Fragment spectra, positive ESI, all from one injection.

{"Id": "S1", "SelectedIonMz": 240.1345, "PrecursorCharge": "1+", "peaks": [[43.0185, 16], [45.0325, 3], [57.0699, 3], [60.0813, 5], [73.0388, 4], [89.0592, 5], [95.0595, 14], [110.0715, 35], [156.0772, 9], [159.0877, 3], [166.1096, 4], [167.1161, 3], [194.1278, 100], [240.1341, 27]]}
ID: Ion C11H18N3O3+, likely [M+H]+ of C11H17N3O3; structure open. Class: Carboxylic acids and derivatives. RT = 24.4 min.
Annotated peaks: 240.1341 = precursor; 194.1278 = C10H16N3O+ (CH2O2 lost); 156.0772 = C6H10N3O2+ (C5H8O lost); 110.0715 = C5H8N3+; 95.0595 = C5H7N2+; 73.0388 = C2H5N2O+; 60.0813 = C3H10N+; 43.0185 = C2H3O+

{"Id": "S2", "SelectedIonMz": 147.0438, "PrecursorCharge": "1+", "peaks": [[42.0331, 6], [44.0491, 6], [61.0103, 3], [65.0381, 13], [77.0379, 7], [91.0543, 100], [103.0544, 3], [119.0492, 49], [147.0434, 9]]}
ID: Composition C9H7O2+; not identified further. RT = 25.4 min.
Annotated peaks: 147.0434 = precursor; 119.0492 = C8H7O+ (CO lost); 91.0543 = C7H7+ (C2O2 lost); 77.0379 = C6H5+ (C3H2O2 lost); 65.0381 = C5H5+ (C4H2O2 lost)

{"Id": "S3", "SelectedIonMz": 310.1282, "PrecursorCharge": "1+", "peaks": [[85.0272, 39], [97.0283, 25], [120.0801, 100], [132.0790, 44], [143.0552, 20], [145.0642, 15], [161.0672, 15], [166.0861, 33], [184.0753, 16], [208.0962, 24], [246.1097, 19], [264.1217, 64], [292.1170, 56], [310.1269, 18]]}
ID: Ion C15H20NO6+, likely [M+H]+ of C15H19NO6; structure open. Class: Carboxylic acids and derivatives. RT = 25.7 min.
Annotated peaks: 310.1269 = precursor; 292.1170 = C15H18NO5+ (H2O lost); 264.1217 = C14H18NO4+ (CH2O2 lost); 208.0962 = C11H14NO3+; 184.0753 = C12H10NO+; 166.0861 = C9H12NO2+; 145.0642 = C10H9O+; 120.0801 = C8H10N+; 97.0283 = C5H5O2+

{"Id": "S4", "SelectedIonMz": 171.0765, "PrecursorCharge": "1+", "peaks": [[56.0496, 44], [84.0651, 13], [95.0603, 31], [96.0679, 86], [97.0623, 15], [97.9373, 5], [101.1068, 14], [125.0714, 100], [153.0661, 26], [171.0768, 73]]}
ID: Ion C7H11N2O3+, likely [M+H]+ of C7H10N2O3; structure open. Class: Azoles. RT = 26.2 min.
Annotated peaks: 171.0768 = precursor; 153.0661 = C7H9N2O2+ (H2O lost); 125.0714 = C6H9N2O+ (CH2O2 lost); 95.0603 = C5H7N2+ (C2H4O3 lost); 56.0496 = C3H6N+
Structure candidates for C7H10N2O3 [M+H]+, most likely first: 0.34 1-methyl-5-imidazolelactic acid, Cn1cncc1CC(O)C(=O)O; 0.66 other

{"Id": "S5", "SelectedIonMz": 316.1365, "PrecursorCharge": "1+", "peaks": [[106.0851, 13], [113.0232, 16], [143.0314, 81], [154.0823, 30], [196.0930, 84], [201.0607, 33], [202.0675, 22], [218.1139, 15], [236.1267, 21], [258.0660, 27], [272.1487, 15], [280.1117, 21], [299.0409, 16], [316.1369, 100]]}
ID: Ion C12H23NNaO7+, likely [M+Na]+ of C12H23NO7; structure open. Class: Carboxylic acids and derivatives. RT = 26.4 min.
Annotated peaks: 316.1369 = precursor; 236.1267 = C11H19NNaO3+ (CH4O4 lost); 202.0675 = C6H13NNaO5+; 143.0314 = C4H8NaO4+; 113.0232 = C5H5O3+
Structure candidates for C12H23NO7 [M+Na]+, most likely first: 0.09 CC(C)CC(NC(C=O)C(O)C(O)C(O)CO)C(=O)O; 0.08 CCC(C)C(NC(C=O)C(O)C(O)C(O)CO)C(=O)O (in silico); 0.83 other

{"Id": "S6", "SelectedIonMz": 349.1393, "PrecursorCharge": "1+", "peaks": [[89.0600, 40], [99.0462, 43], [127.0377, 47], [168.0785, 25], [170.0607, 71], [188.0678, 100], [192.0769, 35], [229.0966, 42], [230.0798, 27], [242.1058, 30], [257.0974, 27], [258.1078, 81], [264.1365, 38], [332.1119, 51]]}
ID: Composition C17H21N2O6+; not identified further. RT = 26.6 min.
Annotated peaks: 332.1119 = C17H18NO6+ (NH3 lost); 264.1365 = C15H20O4+•; 242.1058 = C14H14N2O2+•; 230.0798 = C13H12NO3+; 229.0966 = C13H13N2O2+; 192.0769 = C11H12O3+•; 170.0607 = C11H8NO+; 168.0785 = C9H12O3+•; 89.0600 = C4H9O2+

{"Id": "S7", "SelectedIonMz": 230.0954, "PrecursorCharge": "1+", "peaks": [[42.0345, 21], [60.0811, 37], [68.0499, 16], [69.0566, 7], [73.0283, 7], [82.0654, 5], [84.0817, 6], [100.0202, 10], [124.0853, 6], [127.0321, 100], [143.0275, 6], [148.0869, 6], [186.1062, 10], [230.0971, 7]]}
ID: Formula C9H15N3O2S, ion [M+H]+. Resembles Ergothioneine (C[N+](C)(C)C(Cc1cnc([S-])[nH]1)C(=O)O) but not peak for peak; possibly an isomer. (Organic acids and derivatives > Carboxylic acids and derivatives). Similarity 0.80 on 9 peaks. RT = 26.7 min.
Annotated peaks: 230.0971 = precursor; 186.1062 = C8H16N3S+ (CO2 lost); 143.0275 = C5H7N2OS+ (C4H9NO lost); 127.0321 = C5H7N2S+; 68.0499 = C4H6N+; 60.0811 = C3H10N+; 42.0345 = C2H4N+

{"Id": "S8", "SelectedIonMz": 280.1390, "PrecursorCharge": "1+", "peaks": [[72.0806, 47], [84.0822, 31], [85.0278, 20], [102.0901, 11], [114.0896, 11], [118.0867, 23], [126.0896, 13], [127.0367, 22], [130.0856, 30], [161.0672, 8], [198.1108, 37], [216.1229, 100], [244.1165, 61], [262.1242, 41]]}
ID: Ion C11H22NO7+, likely [M+H]+ of C11H21NO7; structure open. Class: Carboxylic acids and derivatives. RT = 27.3 min.
Annotated peaks: 244.1165 = C11H18NO5+ (2 H2O lost); 216.1229 = C10H18NO4+ (CH2O2 + H2O lost); 130.0856 = C6H12NO2+; 118.0867 = C5H12NO2+; 85.0278 = C4H5O2+; 72.0806 = C4H10N+
Structure candidates for C11H21NO7 [M+H]+, most likely first: 0.22 CC(C)C(NCC(=O)C(O)C(O)C(O)CO)C(=O)O; 0.20 N-(1-Deoxy-1-fructosyl)valine, CC(C)C(NCC1(O)OC(CO)C(O)C1O)C(=O)O; 0.19 N-(1-deoxy-fructopyranos-1-yl)-valine betaine, CC(C)C(NCC1(O)OCC(O)C(O)C1O)C(=O)O; 0.08 CC(C)C(NC(C=O)C(O)C(O)C(O)CO)C(=O)O; 0.31 other

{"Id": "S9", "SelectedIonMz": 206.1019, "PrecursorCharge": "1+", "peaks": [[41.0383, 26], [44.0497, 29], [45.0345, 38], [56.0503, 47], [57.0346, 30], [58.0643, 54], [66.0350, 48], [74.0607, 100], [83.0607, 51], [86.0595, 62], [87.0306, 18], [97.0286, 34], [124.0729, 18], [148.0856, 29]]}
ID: Composition C8H16NO5+; not identified further. RT = 27.4 min.
Annotated peaks: 97.0286 = C5H5O2+; 86.0595 = C4H8NO+; 74.0607 = C3H8NO+; 58.0643 = C3H8N+; 56.0503 = C3H6N+; 44.0497 = C2H6N+; 41.0383 = C3H5+
Structure candidates for C8H15NO5 [M+H]+, most likely first: 0.07 2-amino-5-(hydroxymethyl)-4-oxaspiro[2.5]octane-6,7,8-triol, NC1CC12OC(CO)C(O)C(O)C2O; 0.06 O=CC1C(O)C(O)C(O)CN1CCO; 0.04 CNC1C(O)COC(O)C1OC(C)=O (in silico); 0.83 other

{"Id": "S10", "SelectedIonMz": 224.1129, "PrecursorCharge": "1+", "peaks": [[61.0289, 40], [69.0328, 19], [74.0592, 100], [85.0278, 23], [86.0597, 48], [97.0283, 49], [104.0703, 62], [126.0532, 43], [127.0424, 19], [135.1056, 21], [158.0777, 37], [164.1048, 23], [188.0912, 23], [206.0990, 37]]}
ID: Ion C8H18NO6+, likely [M+H]+ of C8H17NO6; structure open. Class: Organooxygen compounds. RT = 27.7 min.
Annotated peaks: 188.0912 = C8H14NO4+ (2 H2O lost); 104.0703 = C4H10NO2+; 97.0283 = C5H5O2+; 86.0597 = C4H8NO+; 85.0278 = C4H5O2+; 74.0592 = C3H8NO+; 69.0328 = C4H5O+; 61.0289 = C2H5O2+
Structure candidates for C8H17NO6 [M+H]+, most likely first: 0.12 3-(2-hydroxyethylamino)-6-(hydroxymethyl)oxane-2,4,5-triol, OCCNC1C(O)OC(CO)C(O)C1O; 0.11 2-(2-hydroxyethylamino)-6-(hydroxymethyl)oxane-3,4,5-triol, OCCNC1OC(CO)C(O)C(O)C1O; 0.07 O=CC(NCCO)C(O)C(O)C(O)CO (in silico); 0.05 2-aminoethyl beta-glucoside, NCCOC1OC(CO)C(O)C(O)C1O; 0.03 3-(2-aminoethoxy)-6-(hydroxymethyl)oxane-2,4,5-triol, NCCOC1C(O)OC(CO)C(O)C1O; 0.62 other

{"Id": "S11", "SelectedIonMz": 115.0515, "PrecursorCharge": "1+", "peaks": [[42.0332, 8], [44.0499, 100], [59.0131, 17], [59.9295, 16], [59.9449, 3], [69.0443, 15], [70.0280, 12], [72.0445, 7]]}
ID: Composition C4H7N2O2+; not identified further. RT = 28.2 min.
Annotated peaks: 72.0445 = C3H6NO+ (HNCO lost); 70.0280 = C3H4NO+ (CH3NO lost); 69.0443 = C3H5N2+ (CH2O2 lost); 59.0131 = C2H3O2+ (C2H4N2 lost); 44.0499 = C2H6N+ (C2HNO2 lost); 42.0332 = C2H4N+ (C2H3NO2 lost)

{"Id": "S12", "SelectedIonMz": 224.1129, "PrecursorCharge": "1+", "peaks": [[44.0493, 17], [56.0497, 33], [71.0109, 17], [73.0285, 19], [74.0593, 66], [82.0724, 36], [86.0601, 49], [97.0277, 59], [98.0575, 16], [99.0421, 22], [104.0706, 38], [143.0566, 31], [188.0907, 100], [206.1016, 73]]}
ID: Ion C8H18NO6+, likely [M+H]+ of C8H17NO6; structure open. Class: Organooxygen compounds. RT = 28.3 min.
Annotated peaks: 206.1016 = C8H16NO5+ (H2O lost); 188.0907 = C8H14NO4+ (2 H2O lost); 104.0706 = C4H10NO2+; 97.0277 = C5H5O2+; 86.0601 = C4H8NO+; 74.0593 = C3H8NO+; 73.0285 = C3H5O2+; 56.0497 = C3H6N+; 44.0493 = C2H6N+
Structure candidates for C8H17NO6 [M+H]+, most likely first: 0.14 N-(1,3,4,5,6-pentahydroxyhexan-2-yl)acetamide, CC(=O)NC(CO)C(O)C(O)C(O)CO; 0.04 2-aminoethyl beta-glucoside, NCCOC1OC(CO)C(O)C(O)C1O; 0.82 other

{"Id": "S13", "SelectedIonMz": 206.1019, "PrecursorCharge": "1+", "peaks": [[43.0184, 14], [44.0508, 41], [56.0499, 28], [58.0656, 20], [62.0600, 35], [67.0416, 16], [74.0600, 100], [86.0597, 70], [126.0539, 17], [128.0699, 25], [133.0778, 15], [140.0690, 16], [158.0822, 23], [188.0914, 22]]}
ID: Composition C8H16NO5+; not identified further. RT = 28.6 min.
Annotated peaks: 188.0914 = C8H14NO4+ (H2O lost); 128.0699 = C6H10NO2+ (C2H6O3 lost); 126.0539 = C6H8NO2+ (C2H8O3 lost); 86.0597 = C4H8NO+; 74.0600 = C3H8NO+; 62.0600 = C2H8NO+; 58.0656 = C3H8N+; 56.0499 = C3H6N+; 43.0184 = C2H3O+
Structure candidates for C8H17NO6 [M+H-H2O]+, most likely first: 0.11 O=CC(NCCO)C(O)C(O)C(O)CO (in silico); 0.04 O=C(CNCCO)C(O)C(O)C(O)CO (in silico); 0.85 other

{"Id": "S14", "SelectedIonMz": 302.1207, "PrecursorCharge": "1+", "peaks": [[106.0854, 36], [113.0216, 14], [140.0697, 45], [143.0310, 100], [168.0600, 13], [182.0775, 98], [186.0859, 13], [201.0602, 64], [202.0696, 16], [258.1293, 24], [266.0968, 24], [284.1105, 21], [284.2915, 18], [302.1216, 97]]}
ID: Ion C11H21NNaO7+, likely [M+Na]+ of C11H21NO7; structure open. RT = 28.8 min.
Annotated peaks: 302.1216 = precursor; 284.1105 = C11H19NNaO6+ (H2O lost); 143.0310 = C4H8NaO4+; 140.0697 = C7H10NO2+; 113.0216 = C3H6NaO3+; 106.0854 = C4H12NO2+
Structure candidates for C11H21NO7 [M+Na]+, most likely first: 0.13 CC(C)C(NC(C=O)C(O)C(O)C(O)CO)C(=O)O; 0.05 N-(1-deoxy-fructopyranos-1-yl)-valine betaine, CC(C)C(NCC1(O)OCC(O)C(O)C1O)C(=O)O; 0.82 other

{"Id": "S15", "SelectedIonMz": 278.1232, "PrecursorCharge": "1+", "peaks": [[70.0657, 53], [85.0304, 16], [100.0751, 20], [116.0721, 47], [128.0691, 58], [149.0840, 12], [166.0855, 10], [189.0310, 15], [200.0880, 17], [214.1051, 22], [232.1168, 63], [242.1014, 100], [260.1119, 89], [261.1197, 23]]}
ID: Ion C11H20NO7+, likely [M+H]+ of C11H19NO7; structure open. Class: Carboxylic acids and derivatives. RT = 29.0 min.
Annotated peaks: 260.1119 = C11H18NO6+ (H2O lost); 242.1014 = C11H16NO5+ (2 H2O lost); 232.1168 = C10H18NO5+ (CH2O2 lost); 166.0855 = C9H12NO2+; 149.0840 = C9H11NO+•; 100.0751 = C5H10NO+; 70.0657 = C4H8N+
Structure candidates for C11H19NO7 [M+H]+, most likely first: 0.09 O=C(O)C1CCCN1CC1(O)OCC(O)C(O)C1O; 0.07 N-(1-Deoxy-1-fructosyl)proline, O=C(O)C1CCCN1CC1(O)OC(CO)C(O)C1O; 0.04 O=C(O)C1CCCN1C1C(O)OC(CO)C(O)C1O; 0.03 O=CC(O)C(O)C(O)C(O)CN1CCCC1C(=O)O (in silico); 0.77 other

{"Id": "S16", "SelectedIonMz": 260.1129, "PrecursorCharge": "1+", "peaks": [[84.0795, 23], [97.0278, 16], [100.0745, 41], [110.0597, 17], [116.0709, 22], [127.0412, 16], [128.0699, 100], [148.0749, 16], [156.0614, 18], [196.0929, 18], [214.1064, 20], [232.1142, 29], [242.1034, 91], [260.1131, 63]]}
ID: Composition C11H18NO6+; not identified further. Class: Carboxylic acids and derivatives. RT = 29.0 min.
Annotated peaks: 260.1131 = precursor; 242.1034 = C11H16NO5+ (H2O lost); 214.1064 = C10H16NO4+ (CH2O2 lost); 148.0749 = C9H10NO+; 128.0699 = C6H10NO2+; 127.0412 = C9H5N+•; 116.0709 = C5H10NO2+; 110.0597 = C6H8NO+; 97.0278 = C5H5O2+
Structure candidates for C11H19NO7 [M+H-H2O]+, most likely first: 0.34 O=C(CN1CCCC1C(=O)O)C(O)C(O)C(O)CO; 0.08 N-(1-Deoxy-1-fructosyl)proline, O=C(O)C1CCCN1CC1(O)OC(CO)C(O)C1O; 0.58 other

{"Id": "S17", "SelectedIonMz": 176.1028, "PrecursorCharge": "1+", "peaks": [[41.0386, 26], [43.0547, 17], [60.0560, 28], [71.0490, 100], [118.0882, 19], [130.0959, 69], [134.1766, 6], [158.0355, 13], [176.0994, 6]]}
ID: Ion C6H14N3O3+, likely [M+H]+ of C6H13N3O3; structure open. RT = 29.5 min.
Annotated peaks: 71.0490 = C4H7O+; 43.0547 = C3H7+; 41.0386 = C3H5+
Structure candidates for C6H13N3O3 [M+H]+, most likely first: 0.35 5-Guanidino-2-hydroxypentanoic acid, N=C(N)NCCCC(O)C(=O)O; 0.65 other

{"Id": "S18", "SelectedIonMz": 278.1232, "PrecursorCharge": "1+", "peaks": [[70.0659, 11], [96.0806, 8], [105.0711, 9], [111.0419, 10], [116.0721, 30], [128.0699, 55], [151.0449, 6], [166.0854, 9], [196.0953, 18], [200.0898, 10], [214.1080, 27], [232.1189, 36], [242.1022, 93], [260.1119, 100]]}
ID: Ion C11H20NO7+, likely [M+H]+ of C11H19NO7; structure open. Class: Carboxylic acids and derivatives. RT = 29.5 min.
Annotated peaks: 260.1119 = C11H18NO6+ (H2O lost); 242.1022 = C11H16NO5+ (2 H2O lost); 232.1189 = C10H18NO5+ (CH2O2 lost); 214.1080 = C10H16NO4+ (CH2O2 + H2O lost); 166.0854 = C9H12NO2+; 128.0699 = C6H10NO2+; 96.0806 = C6H10N+; 70.0659 = C4H8N+
Structure candidates for C11H19NO7 [M+H]+, most likely first: 0.26 N-(1-Deoxy-1-fructosyl)proline, O=C(O)C1CCCN1CC1(O)OC(CO)C(O)C1O; 0.16 O=C(O)C1CCCN1CC1(O)OCC(O)C(O)C1O; 0.04 O=C(OCC1OC(O)C(O)C(O)C1O)C1CCCN1; 0.04 O=CC(O)C(O)C(O)C(O)CN1CCCC1C(=O)O (in silico); 0.50 other

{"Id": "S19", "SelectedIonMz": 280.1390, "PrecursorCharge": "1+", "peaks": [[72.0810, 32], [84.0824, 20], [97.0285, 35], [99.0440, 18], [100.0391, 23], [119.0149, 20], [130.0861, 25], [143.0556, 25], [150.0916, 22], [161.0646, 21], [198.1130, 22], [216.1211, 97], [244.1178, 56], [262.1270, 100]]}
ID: Composition C11H22NO7+; not identified further. Class: Carboxylic acids and derivatives. RT = 29.6 min.
Annotated peaks: 262.1270 = C11H20NO6+ (H2O lost); 244.1178 = C11H18NO5+ (2 H2O lost); 198.1130 = C10H16NO3+ (CH6O4 lost); 150.0916 = C9H12NO+; 130.0861 = C6H12NO2+; 100.0391 = C4H6NO2+; 99.0440 = C5H7O2+; 97.0285 = C5H5O2+; 72.0810 = C4H10N+
Structure candidates for C11H21NO7 [M+H]+, most likely first: 0.14 CC(C)C(NCC(=O)C(O)C(O)C(O)CO)C(=O)O; 0.09 N-(1-Deoxy-1-fructosyl)valine, CC(C)C(NCC1(O)OC(CO)C(O)C1O)C(=O)O; 0.05 N-(1-deoxy-fructopyranos-1-yl)-valine betaine, CC(C)C(NCC1(O)OCC(O)C(O)C1O)C(=O)O; 0.72 other

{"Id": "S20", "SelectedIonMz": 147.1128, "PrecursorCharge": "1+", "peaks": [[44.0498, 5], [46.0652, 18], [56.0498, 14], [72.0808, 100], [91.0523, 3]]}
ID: Composition C6H15N2O2+; not identified further. Class: Carboxylic acids and derivatives. RT = 29.8 min.
Annotated peaks: 72.0808 = C4H10N+ (C2H5NO2 lost); 56.0498 = C3H6N+ (C3H9NO2 lost); 46.0652 = C2H8N+; 44.0498 = C2H6N+

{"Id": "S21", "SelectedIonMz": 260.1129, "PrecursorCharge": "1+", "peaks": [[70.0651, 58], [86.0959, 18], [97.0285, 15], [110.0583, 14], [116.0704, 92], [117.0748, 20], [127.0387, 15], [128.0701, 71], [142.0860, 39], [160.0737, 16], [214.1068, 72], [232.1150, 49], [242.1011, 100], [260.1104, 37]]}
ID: Composition C11H18NO6+; not identified further. Class: Carboxylic acids and derivatives. RT = 30.2 min.
Annotated peaks: 260.1104 = precursor; 242.1011 = C11H16NO5+ (H2O lost); 214.1068 = C10H16NO4+ (CH2O2 lost); 142.0860 = C7H12NO2+; 128.0701 = C6H10NO2+; 127.0387 = C6H7O3+; 116.0704 = C5H10NO2+; 97.0285 = C5H5O2+; 86.0959 = C5H12N+; 70.0651 = C4H8N+
Structure candidates for C11H19NO7 [M+H-H2O]+, most likely first: 0.34 O=C(CN1CCCC1C(=O)O)C(O)C(O)C(O)CO; 0.08 N-(1-Deoxy-1-fructosyl)proline, O=C(O)C1CCCN1CC1(O)OC(CO)C(O)C1O; 0.58 other

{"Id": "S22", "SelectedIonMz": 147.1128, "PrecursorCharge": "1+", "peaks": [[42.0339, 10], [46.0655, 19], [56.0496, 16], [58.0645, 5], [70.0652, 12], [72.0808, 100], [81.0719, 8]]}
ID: Composition C6H15N2O2+; not identified further. Class: Carboxylic acids and derivatives. RT = 30.3 min.
Annotated peaks: 72.0808 = C4H10N+ (C2H5NO2 lost); 70.0652 = C4H8N+ (C2H7NO2 lost); 58.0645 = C3H8N+ (C3H7NO2 lost); 56.0496 = C3H6N+ (C3H9NO2 lost); 46.0655 = C2H8N+; 42.0339 = C2H4N+

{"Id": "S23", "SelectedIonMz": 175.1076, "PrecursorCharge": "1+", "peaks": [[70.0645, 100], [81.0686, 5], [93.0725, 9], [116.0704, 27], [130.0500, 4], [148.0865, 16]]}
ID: Ion C7H15N2O3+, likely [M+H]+ of C7H14N2O3; structure open. Class: Carboxylic acids and derivatives. RT = 31.5 min.
Annotated peaks: 116.0704 = C5H10NO2+ (C2H5NO lost); 70.0645 = C4H8N+
Structure candidates for C7H14N2O3 [M+H]+, most likely first: 0.20 N-Alpha-Acetyl-Ornithine, CC(=O)NC(CCCN)C(=O)O; 0.80 other

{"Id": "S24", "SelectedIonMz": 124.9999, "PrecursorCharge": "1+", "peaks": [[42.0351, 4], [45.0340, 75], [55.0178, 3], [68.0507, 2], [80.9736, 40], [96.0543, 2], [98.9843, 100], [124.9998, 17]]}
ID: Composition C2H6O4P+; not identified further. Possibly formed in the source. RT = 34.4 min.
Annotated peaks: 124.9998 = precursor; 98.9843 = H4O4P+ (C2H2 lost); 80.9736 = H2O3P+ (C2H4O lost); 45.0340 = C2H5O+ (HPO3 lost)

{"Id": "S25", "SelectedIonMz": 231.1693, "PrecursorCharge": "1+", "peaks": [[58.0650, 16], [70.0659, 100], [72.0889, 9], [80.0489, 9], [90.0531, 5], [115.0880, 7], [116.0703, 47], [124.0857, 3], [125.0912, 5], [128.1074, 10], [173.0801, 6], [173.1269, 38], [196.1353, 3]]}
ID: Composition C11H23N2O3+; not identified further. RT = 34.5 min.
Annotated peaks: 128.1074 = C7H14NO+; 116.0703 = C5H10NO2+; 80.0489 = C5H6N+; 70.0659 = C4H8N+; 58.0650 = C3H8N+

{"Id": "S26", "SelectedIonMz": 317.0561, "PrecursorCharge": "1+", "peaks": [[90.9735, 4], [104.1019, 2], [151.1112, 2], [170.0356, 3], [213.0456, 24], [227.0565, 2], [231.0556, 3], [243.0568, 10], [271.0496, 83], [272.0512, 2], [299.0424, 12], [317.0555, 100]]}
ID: Not annotated. RT = 34.5 min

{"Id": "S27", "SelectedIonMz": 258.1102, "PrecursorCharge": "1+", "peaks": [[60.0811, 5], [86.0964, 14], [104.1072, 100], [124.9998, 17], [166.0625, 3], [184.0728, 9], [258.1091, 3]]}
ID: [M]+ of Glycero-3-phosphocholine (C8H21NO6P); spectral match. C[N+](C)(C)CCOP(=O)(O)OCC(O)CO. Compound class: Lipids and lipid-like molecules > Glycerophospholipids. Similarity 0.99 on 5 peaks. RT = 34.6 min.
Annotated peaks: 258.1091 = precursor; 184.0728 = C5H15NO4P+ (C3H6O2 lost); 124.9998 = C2H6O4P+; 104.1072 = C5H14NO+; 86.0964 = C5H12N+; 60.0811 = C3H10N+

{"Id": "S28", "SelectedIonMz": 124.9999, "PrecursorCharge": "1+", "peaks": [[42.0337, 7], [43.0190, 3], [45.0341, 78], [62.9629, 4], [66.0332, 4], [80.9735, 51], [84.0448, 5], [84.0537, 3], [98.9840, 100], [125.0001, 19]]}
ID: Composition C2H6O4P+; not identified further. Possibly formed in the source. RT = 34.9 min.
Annotated peaks: 125.0001 = precursor; 98.9840 = H4O4P+ (C2H2 lost); 80.9735 = H2O3P+ (C2H4O lost); 45.0341 = C2H5O+ (HPO3 lost)

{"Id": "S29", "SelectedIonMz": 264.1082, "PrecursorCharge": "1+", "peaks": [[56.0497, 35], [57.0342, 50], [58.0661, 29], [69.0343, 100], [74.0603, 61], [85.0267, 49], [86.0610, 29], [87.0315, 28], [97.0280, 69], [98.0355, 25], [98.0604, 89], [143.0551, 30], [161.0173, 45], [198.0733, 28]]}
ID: Composition C10H18NO7+; not identified further. RT = 35.3 min.
Annotated peaks: 98.0604 = C5H8NO+; 97.0280 = C5H5O2+; 74.0603 = C3H8NO+; 69.0343 = C4H5O+; 57.0342 = C3H5O+; 56.0497 = C3H6N+

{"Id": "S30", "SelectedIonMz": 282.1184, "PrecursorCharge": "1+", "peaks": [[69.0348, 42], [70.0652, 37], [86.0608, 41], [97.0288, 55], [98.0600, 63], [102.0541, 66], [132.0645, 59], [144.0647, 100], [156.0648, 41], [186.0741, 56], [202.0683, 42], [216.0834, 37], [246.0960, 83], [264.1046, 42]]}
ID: Ion C10H20NO8+, likely [M+H]+ of C10H19NO8; structure open. RT = 35.7 min.
Annotated peaks: 246.0960 = C10H16NO6+ (2 H2O lost); 156.0648 = C7H10NO3+; 144.0647 = C6H10NO3+; 132.0645 = C5H10NO3+; 102.0541 = C4H8NO2+; 98.0600 = C5H8NO+; 97.0288 = C5H5O2+; 86.0608 = C4H8NO+; 70.0652 = C4H8N+
Structure candidates for C10H19NO8 [M+H]+, most likely first: 0.09 CC(O)C(NCC1(O)OCC(O)C(O)C1O)C(=O)O; 0.06 CC(O)C(NCC(=O)C(O)C(O)C(O)CO)C(=O)O; 0.06 CC(O)C(NC(C=O)C(O)C(O)C(O)CO)C(=O)O (in silico); 0.04 N-(1-Deoxy-1-fructosyl)threonine, CC(O)C(NCC1(O)OC(CO)C(O)C1O)C(=O)O; 0.75 other

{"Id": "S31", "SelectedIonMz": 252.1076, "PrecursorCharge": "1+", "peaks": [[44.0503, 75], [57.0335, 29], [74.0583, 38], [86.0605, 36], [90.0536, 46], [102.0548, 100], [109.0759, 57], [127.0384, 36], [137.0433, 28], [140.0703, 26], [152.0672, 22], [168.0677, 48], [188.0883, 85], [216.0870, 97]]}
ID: Ion C9H18NO7+, likely [M+H]+ of C9H17NO7; structure open. Class: Carboxylic acids and derivatives. RT = 35.8 min.
Annotated peaks: 216.0870 = C9H14NO5+ (2 H2O lost); 140.0703 = C7H10NO2+; 137.0433 = C4H9O5+; 127.0384 = C6H7O3+; 102.0548 = C4H8NO2+; 86.0605 = C4H8NO+; 57.0335 = C3H5O+; 44.0503 = C2H6N+

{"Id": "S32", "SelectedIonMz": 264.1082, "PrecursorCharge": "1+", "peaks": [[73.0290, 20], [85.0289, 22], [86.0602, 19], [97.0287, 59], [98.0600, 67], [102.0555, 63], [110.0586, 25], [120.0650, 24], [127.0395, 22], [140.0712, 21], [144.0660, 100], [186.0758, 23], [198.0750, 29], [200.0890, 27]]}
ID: Composition C10H18NO7+; not identified further. RT = 35.8 min.
Annotated peaks: 198.0750 = C9H12NO4+ (CH6O3 lost); 186.0758 = C8H12NO4+ (C2H6O3 lost); 144.0660 = C6H10NO3+; 140.0712 = C7H10NO2+; 127.0395 = C6H7O3+; 120.0650 = C4H10NO3+; 102.0555 = C4H8NO2+; 98.0600 = C5H8NO+; 97.0287 = C5H5O2+; 86.0602 = C4H8NO+; 85.0289 = C4H5O2+; 73.0290 = C3H5O2+

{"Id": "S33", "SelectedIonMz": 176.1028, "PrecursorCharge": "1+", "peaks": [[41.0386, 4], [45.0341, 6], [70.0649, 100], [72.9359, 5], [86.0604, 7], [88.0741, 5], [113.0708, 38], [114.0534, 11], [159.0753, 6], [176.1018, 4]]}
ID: Neutral formula C6H13N3O3 ([M+H]+); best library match Citrulline, SMILES N=C(O)NCCCC(N)C(=O)O. (Organic acids and derivatives > Carboxylic acids and derivatives). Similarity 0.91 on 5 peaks. RT = 36.0 min.
Annotated peaks: 176.1018 = precursor; 159.0753 = C6H11N2O3+ (NH3 lost); 113.0708 = C5H9N2O+ (CH5NO2 lost); 86.0604 = C4H8NO+ (C2H6N2O2 lost); 70.0649 = C4H8N+

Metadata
Organism: Homo sapiens
Acquired on: 6545 Q-TOF LC/MS
Dose: 15 uL injection
Study: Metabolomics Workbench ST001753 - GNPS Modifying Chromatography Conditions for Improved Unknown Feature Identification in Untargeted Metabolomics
Keywords: GNPS
